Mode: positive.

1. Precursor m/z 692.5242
[93.064,1] | [95.083,7] | [96.087,1] | [97.100,1] | [109.104,3] | [123.113,2] | [138.135,1] | [207.211,2] | [208.213,1] | [235.246,1] | [243.231,1] | [251.242,1] | [253.259,1] | [268.267,13] | [269.261,2] | [282.273,2] | [296.298,4] | [297.303,1] | [299.258,5] "C18H35O3+" | [300.267,2] | [313.284,1] | [327.289,5] "C20H39O3+" | [328.288,1] | [549.489,15] "C35H65O4+ (C2H10NO4P lost)" | [550.487,4] | [551.504,100] "C35H67O4+ (C2H8NO4P lost)" | [552.508,41] | [553.515,7]
Interpretation: phosphatidylethanolamine; PE 32:0; C37H74NO8P; [M+H]+. Elutes at 577 s.

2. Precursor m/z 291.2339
[91.050,16] | [93.064,20] | [95.084,26] "C7H11+ (C12H20O2 lost)" | [97.059,10] | [105.069,19] "C8H9+ (C11H22O2 lost)" | [107.083,40] | [109.100,24] "C8H13+ (C11H18O2 lost)" | [111.073,15] | [119.085,15] "C9H11+ (C10H20O2 lost)" | [121.067,86] "C8H9O+ (C11H22O lost)" | [123.079,25] "C8H11O+ (C11H20O lost)" | [131.081,18] | [133.098,12] | [135.085,17] | [139.073,36] | [143.085,11] "C11H11+ (C8H20O2 lost)" | [145.101,17] "C11H13+ (C8H18O2 lost)" | [153.051,10] | [157.101,13] "C12H13+ (C7H18O2 lost)" | [159.115,12] | [161.100,17] | [173.133,10] "C13H17+ (C6H14O2 lost)" | [189.162,12] "C14H21+ (C5H10O2 lost)" | [195.098,11] | [199.145,10] | [201.171,9] | [209.119,11] | [217.158,12] "C15H21O+ (C4H10O lost)" | [229.199,15] | [231.208,10] "C17H27+ (C2H4O2 lost)" | [233.189,27] "C16H25O+ (C3H6O lost)" | [245.225,23] "C18H29+ (CH2O2 lost)" | [255.212,44] "C19H27+ (2 H2O lost)" | [273.221,100] "C19H29O+ (H2O lost)" | [274.228,17] | [291.231,56] "C19H31O2+ (precursor)"
Interpretation: Composition C19H31O2+; not identified further. Estimated probability 0.99. Elutes at 262 s.

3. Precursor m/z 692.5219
[95.083,6] | [109.095,3] | [110.101,3] | [268.263,9] "C17H34NO+" | [269.276,8] | [296.290,5] | [299.261,13] | [327.307,5] "C24H39+" | [549.485,14] | [550.499,9] "C31H69NO4P+ (C6H6O4 lost)" | [551.505,100] "C35H67O4+ (C2H8NO4P lost)" | [552.507,41] | [553.505,3]
Interpretation: Fragments are those of a phosphatidylethanolamine. Mass fits PE 32:0, C37H74NO8P, as [M+H]+. Elutes at 581 s.

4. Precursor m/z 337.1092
[231.084,4] | [233.094,3] | [236.069,5] | [245.092,6] | [248.087,7] | [249.090,9] "C17H13O2+ (C3H4O3 lost)" | [252.079,4] | [253.087,14] "C16H13O3+ (C4H4O2 lost)" | [254.095,5] | [258.072,3] | [259.079,4] | [261.095,4] | [263.091,4] | [265.048,4] | [273.092,11] "C19H13O2+ (CH2O2 + H2O lost)" | [274.097,5] | [275.083,4] | [276.076,14] | [277.083,12] "C18H13O3+ (C2H4O2 lost)" | [278.091,6] | [279.071,12] | [280.077,4] | [290.092,11] | [291.101,39] "C19H15O3+ (CH2O2 lost)" | [292.110,5] | [293.114,8] "C19H17O3+ (CO2 lost)" | [295.100,36] "C18H15O4+ (C2H2O lost)" | [296.104,7] | [301.081,8] | [302.097,5] | [303.094,5] | [304.077,3] | [319.097,100] "C20H15O4+ (H2O lost)" | [320.102,16] | [321.108,7] | [337.106,10] "C20H17O5+ (precursor)"
Interpretation: Tentative: 3-hydroxy-8-methoxy-3-methyl-2,4-dihydrobenzo[a]anthracene-1,7,12-trione (C20H16O5, [M+H]+), COc1cccc2c1C(=O)c1ccc3c(c1C2=O)C(=O)CC(C)(O)C3, or a close isomer. Compound class: Phenylpropanoids and polyketides / Angucyclines. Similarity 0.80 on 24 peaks. Elutes at 150 s.

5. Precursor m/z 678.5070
[93.058,1] | [95.082,5] | [97.097,1] | [109.101,8] "C8H13+" | [110.096,2] | [111.110,1] | [123.113,2] | [137.134,1] | [221.234,1] | [239.238,2] | [240.251,1] | [246.104,1] | [254.247,1] | [268.265,10] "C17H34NO+" | [269.270,2] | [277.154,2] | [282.285,4] | [283.286,1] | [284.262,1] | [285.245,1] | [299.260,7] "C18H35O3+" | [300.267,2] | [313.276,7] | [314.277,2] | [433.225,2] | [479.196,1] | [535.476,2] | [536.473,1] | [537.487,100] "C34H65O4+ (C2H8NO4P lost)" | [538.492,54] | [539.491,7] | [587.420,1] | [675.474,1]
Interpretation: [M+H]+ of PE 31:0, C36H72NO8P (rule-based lipid annotation). Sum composition; the individual chains are not resolved. Elutes at 345 s.

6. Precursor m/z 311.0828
[91.049,2] | [92.045,36] | [93.049,3] | [99.054,3] "C4H7N2O+" | [108.043,69] "C6H6NO+" | [109.042,6] | [124.047,3] | [125.060,6] "C7H9O2+ (C5H6N4O2S lost)" | [126.066,3] "C5H8N3O+ (C7H7NO3S lost)" | [127.041,3] | [128.997,3] | [137.063,3] | [141.056,13] "C7H9O3+ (C5H6N4OS lost)" | [154.060,21] "C6H8N3O2+ (C6H7NO2S lost)" | [155.077,3] | [156.012,8] "C6H6NO2S+ (C6H9N3O2 lost)" | [156.076,100] "C6H10N3O2+ (C6H5NO2S lost)" | [157.077,7] | [163.039,4] | [172.084,3] | [173.059,7] | [175.073,2] | [193.018,3] | [218.027,13] "C11H8NO2S+ (CH7N3O2 lost)" | [220.026,4] | [227.103,2] | [229.018,2] | [230.079,8] | [232.088,2] | [241.021,4] | [245.108,33] | [246.103,5] | [247.115,4] | [261.026,2] | [264.109,4] | [311.082,68] "C12H15N4O4S+ (precursor)"
Interpretation: Formula C12H14N4O4S, ion [M+H]+. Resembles Sulfadimethoxine (COc1cc(NS(=O)(=O)c2ccc(N)cc2)nc(OC)n1) but not peak for peak; possibly an isomer. Belongs to Benzenoids / Benzene and substituted derivatives. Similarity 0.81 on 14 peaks. Elutes at 147 s.

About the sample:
Mass spectrometer: microTOF LC
Preparation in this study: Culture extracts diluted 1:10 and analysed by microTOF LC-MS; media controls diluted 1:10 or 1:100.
Run type: medium control
Medium: minimal medium (MM)
Dataset: Streptomyces species QL37 standards
MassIVE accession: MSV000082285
